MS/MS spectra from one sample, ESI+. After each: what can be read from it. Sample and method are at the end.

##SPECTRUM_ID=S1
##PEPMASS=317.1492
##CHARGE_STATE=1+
120.081 (15) [C8H10N+]
148.075 (100) [C9H10NO+]
149.079 (5)
152.070 (2)
170.060 (5) [C11H8NO+]
299.138 (16) [C17H19N2O3+ loss of H2O]
//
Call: Ion formula probably C17H21N2O4+. (p = 0.81). Retention 3.9 min.

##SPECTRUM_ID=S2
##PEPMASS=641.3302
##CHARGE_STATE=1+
102.091 (24)
163.111 (15) [C11H15O+]
181.122 (18) [C11H17O2+]
267.138 (11) [C18H19O2+]
285.148 (20) [C18H21O3+]
303.158 (25) [C18H23O4+]
321.169 (100) [C18H25O5+]
322.173 (10)
405.225 (19) [C23H33O6+]
501.214 (10)
//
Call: The ion is C36H49O10+. (p = 0.93). Retention 3.9 min.

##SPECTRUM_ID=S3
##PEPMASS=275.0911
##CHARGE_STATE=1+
198.067 (6)
201.091 (12) [C13H13O2+ loss of C2H2O3]
211.075 (9) [C14H11O2+ loss of CH2O2 + H2O]
213.091 (6) [C14H13O2+ loss of CH2O3]
229.085 (21) [C14H13O3+ loss of CH2O2]
231.101 (4)
239.070 (18) [C15H11O3+ loss of 2 H2O]
257.080 (100) [C15H13O4+ loss of H2O]
258.084 (8)
275.091 (31) [C15H15O5+ (precursor)]
//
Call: The ion is C15H15O5+. Likely class: Benzopyrans. (p = 1.00). Retention 3.9 min.

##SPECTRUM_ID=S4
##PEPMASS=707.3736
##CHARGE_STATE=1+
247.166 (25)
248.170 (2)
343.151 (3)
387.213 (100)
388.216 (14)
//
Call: Not annotated. Retention 3.9 min.

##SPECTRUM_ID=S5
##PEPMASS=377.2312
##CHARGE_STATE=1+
95.049 (49) [C6H7O+]
123.044 (100) [C7H7O2+]
145.101 (56) [C11H13+]
187.148 (59) [C14H19+]
205.158 (47) [C14H21O+]
273.147 (40) [C17H21O3+]
309.184 (35) [C21H25O2+ loss of CH8O3]
327.195 (64) [C21H27O3+ loss of CH6O2]
341.214 (59)
359.223 (64)
//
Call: The ion is C22H33O5+. Likely class: Prenol lipids. (p = 1.00). Retention 3.9 min.

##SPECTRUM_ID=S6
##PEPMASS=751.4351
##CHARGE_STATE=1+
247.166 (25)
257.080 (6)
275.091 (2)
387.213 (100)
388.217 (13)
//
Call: No confident match or formula. Retention 3.9 min.

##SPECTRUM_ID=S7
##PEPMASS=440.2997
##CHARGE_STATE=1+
123.044 (35) [C7H7O2+]
187.148 (33) [C14H19+]
205.158 (31) [C14H21O+]
309.184 (31) [C21H25O2+]
327.195 (54) [C21H27O3+]
341.210 (56) [C22H29O3+ loss of C2H13NO3]
359.221 (100) [C22H31O4+ loss of C2H11NO2]
377.231 (100) [C22H33O5+ loss of C2H9NO]
395.241 (37) [C22H35O6+ loss of C2H7N]
423.253 (36)
//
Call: Likely formula C24H38O6 ([M+NH4]+, ion C24H42NO6+). Likely class: Prenol lipids. (p = 0.98). Retention 3.9 min.

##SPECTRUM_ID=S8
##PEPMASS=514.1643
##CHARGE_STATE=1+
258.091 (52)
272.080 (48) [C6H12F2N5O5+]
290.091 (14) [C17H12N3O2+]
450.148 (15) [C22H18F2N7O2+ loss of CH2O2 + H2O]
452.164 (100) [C22H20F2N7O2+ loss of CH2O3]
470.174 (18) [C22H22F2N7O3+ loss of CO2]
472.127 (28)
478.143 (24) [C23H18F2N7O3+ loss of 2 H2O]
496.154 (59) [C23H20F2N7O4+ loss of H2O]
514.165 (35) [C23H22F2N7O5+ (precursor)]
//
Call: C23H22F2N7O5+ fits the precursor and fragments; [M+H]+ of C23H21F2N7O5. Structure not assigned. Retention 3.9 min.

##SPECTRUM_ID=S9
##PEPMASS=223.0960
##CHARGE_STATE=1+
69.033 (15) [C4H5O+]
95.049 (9) [C6H7O+]
111.044 (9) [C6H7O2+]
139.039 (5) [C7H7O3+ loss of C5H8O]
149.096 (3)
153.054 (4)
177.091 (12) [C11H13O2+ loss of CH2O2]
205.085 (100) [C12H13O3+ loss of H2O]
206.089 (7)
223.096 (10) [C12H15O4+ (precursor)]
//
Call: Likely formula C12H14O4 ([M+H]+, ion C12H15O4+). (p = 0.93). Retention 3.9 min.

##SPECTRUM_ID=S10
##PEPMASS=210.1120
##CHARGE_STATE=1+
112.039 (18) [C5H6NO2+ loss of C6H10O]
150.055 (4)
154.049 (100) [C7H8NO3+ loss of C4H8]
155.053 (4)
168.065 (11) [C8H10NO3+ loss of C3H6]
210.112 (7) [C11H16NO3+ (precursor)]
//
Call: Likely formula C11H15NO3 ([M+H]+, ion C11H16NO3+). (p = 0.88). Retention 3.9 min.

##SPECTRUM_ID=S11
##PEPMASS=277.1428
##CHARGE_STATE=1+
123.044 (24) [C7H7O2+]
123.080 (58) [C8H11O+]
155.070 (24) [C8H11O3+]
175.111 (42) [C12H15O+]
185.096 (30) [C13H13O+ loss of C3H8O3]
203.106 (96) [C13H15O2+ loss of C3H6O2]
217.122 (27) [C14H17O2+ loss of C2H4O2]
235.132 (100) [C14H19O3+ loss of C2H2O]
245.117 (23) [C15H17O3+ loss of CH4O]
277.143 (58) [C16H21O4+ (precursor)]
//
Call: The ion is C16H21O4+. (p = 0.99). Retention 3.9 min.

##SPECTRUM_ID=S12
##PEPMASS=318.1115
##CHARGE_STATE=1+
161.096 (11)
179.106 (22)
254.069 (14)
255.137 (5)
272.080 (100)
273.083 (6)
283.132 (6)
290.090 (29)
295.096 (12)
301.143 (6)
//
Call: No annotation. Retention 4.0 min.

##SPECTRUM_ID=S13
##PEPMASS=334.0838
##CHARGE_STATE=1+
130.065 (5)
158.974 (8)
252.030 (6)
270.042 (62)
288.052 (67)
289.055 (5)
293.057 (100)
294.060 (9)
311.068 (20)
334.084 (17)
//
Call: Not annotated. Retention 4.0 min.

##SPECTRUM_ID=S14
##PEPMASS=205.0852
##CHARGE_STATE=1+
69.033 (22) [C4H5O+]
95.049 (27) [C6H7O+]
111.044 (11) [C6H7O2+ loss of C6H6O]
139.039 (11) [C7H7O3+ loss of C5H6]
145.101 (5)
149.096 (9) [C10H13O+ loss of C2O2]
163.039 (9) [C9H7O3+ loss of C3H6]
177.091 (27) [C11H13O2+ loss of CO]
188.034 (6)
205.086 (100) [C12H13O3+ (precursor)]
//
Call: The ion is C12H13O3+. (p = 1.00) May be an in-source fragment of S9. Retention 4.0 min.

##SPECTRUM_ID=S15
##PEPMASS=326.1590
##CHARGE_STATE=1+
69.033 (55) [C4H5O+]
154.049 (8) [C7H8NO3+]
180.029 (13) [C8H6NO4+]
196.096 (47) [C10H14NO3+]
198.039 (7) [C8H8NO5+]
214.107 (69) [C10H16NO4+]
222.076 (100) [C11H12NO4+]
256.117 (99) [C12H18NO5+ loss of C4H6O]
258.097 (66) [C11H16NO6+ loss of C5H8]
326.159 (85) [C16H24NO6+ (precursor)]
//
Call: Likely formula C16H23NO6 ([M+H]+, ion C16H24NO6+). (p = 0.97). Retention 4.0 min.

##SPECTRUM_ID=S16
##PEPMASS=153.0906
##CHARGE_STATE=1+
69.033 (12) [C4H5O+ loss of C5H8O]
93.070 (14) [C7H9+ loss of C2H4O2]
97.028 (11) [C5H5O2+ loss of C4H8]
107.085 (16) [C8H11+ loss of CH2O2]
111.080 (40) [C7H11O+ loss of C2H2O]
112.039 (11)
115.039 (17)
125.096 (26) [C8H13O+ loss of CO]
135.080 (41) [C9H11O+ loss of H2O]
153.091 (100) [C9H13O2+ (precursor)]
//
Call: The ion is C9H13O2+. (p = 1.00). Retention 4.0 min.

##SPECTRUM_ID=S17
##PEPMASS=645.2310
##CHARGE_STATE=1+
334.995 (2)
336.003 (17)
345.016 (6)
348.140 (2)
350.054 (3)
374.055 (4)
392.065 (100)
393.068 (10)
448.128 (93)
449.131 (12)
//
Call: No confident match or formula. Retention 4.0 min.

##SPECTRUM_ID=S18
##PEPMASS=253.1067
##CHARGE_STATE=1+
69.033 (100) [C4H5O+]
70.037 (2)
153.054 (21) [C8H9O3+]
179.033 (4) [C9H7O4+ loss of C4H10O]
193.086 (3)
197.044 (22) [C9H9O5+ loss of C4H8]
221.080 (68) [C12H13O4+ loss of CH4O]
222.084 (5)
237.075 (15) [C12H13O5+ loss of CH4]
239.091 (20) [C12H15O5+ loss of CH2]
//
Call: Likely formula C13H16O5 ([M+H]+, ion C13H17O5+). (p = 0.95). Retention 4.0 min.

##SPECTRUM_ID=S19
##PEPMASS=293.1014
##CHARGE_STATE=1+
135.080 (5)
201.090 (8) [C13H13O2+ loss of C2H4O4]
229.085 (26) [C14H13O3+ loss of CH2O2 + H2O]
231.101 (7) [C14H15O3+ loss of CH2O3]
239.070 (7) [C15H11O3+ loss of 3 H2O]
247.096 (5) [C14H15O4+ loss of CH2O2]
257.080 (100) [C15H13O4+ loss of 2 H2O]
258.084 (9)
275.091 (28) [C15H15O5+ loss of H2O]
293.102 (9) [C15H17O6+ (precursor)]
//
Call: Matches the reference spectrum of Altenuene. Formula C15H16O6, ion [M+H]+, structure COc1cc(O)c2c(c1)C1=CC(O)C(O)CC1(C)OC2=O. A positional isomer or stereoisomer could give the same spectrum. Class: Benzopyrans. Retention 4.0 min.

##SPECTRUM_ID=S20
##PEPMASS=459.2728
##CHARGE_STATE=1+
121.064 (6) [C8H9O+]
123.080 (7) [C8H11O+]
309.184 (6) [C21H25O2+]
327.195 (35) [C21H27O3+]
405.241 (29) [C27H33O3+ loss of 3 H2O]
423.252 (100) [C27H35O4+ loss of 2 H2O]
424.255 (17)
441.262 (57) [C27H37O5+ loss of H2O]
442.266 (11)
459.273 (40) [C27H39O6+ (precursor)]
//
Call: The ion is C27H39O6+. Likely class: Steroids and steroid derivatives. (p = 0.99). Retention 4.0 min.

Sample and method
Organism: Alternaria
Acquired on: Q Exactive
Study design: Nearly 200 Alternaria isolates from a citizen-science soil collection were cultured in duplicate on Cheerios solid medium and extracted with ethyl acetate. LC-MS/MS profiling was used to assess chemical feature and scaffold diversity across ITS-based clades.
Time: 3 weeks
Extract: ethyl acetate
Material: fungal culture extract
Method: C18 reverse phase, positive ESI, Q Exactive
Title: Chemical and Genetic Fungal Diversity
Accession: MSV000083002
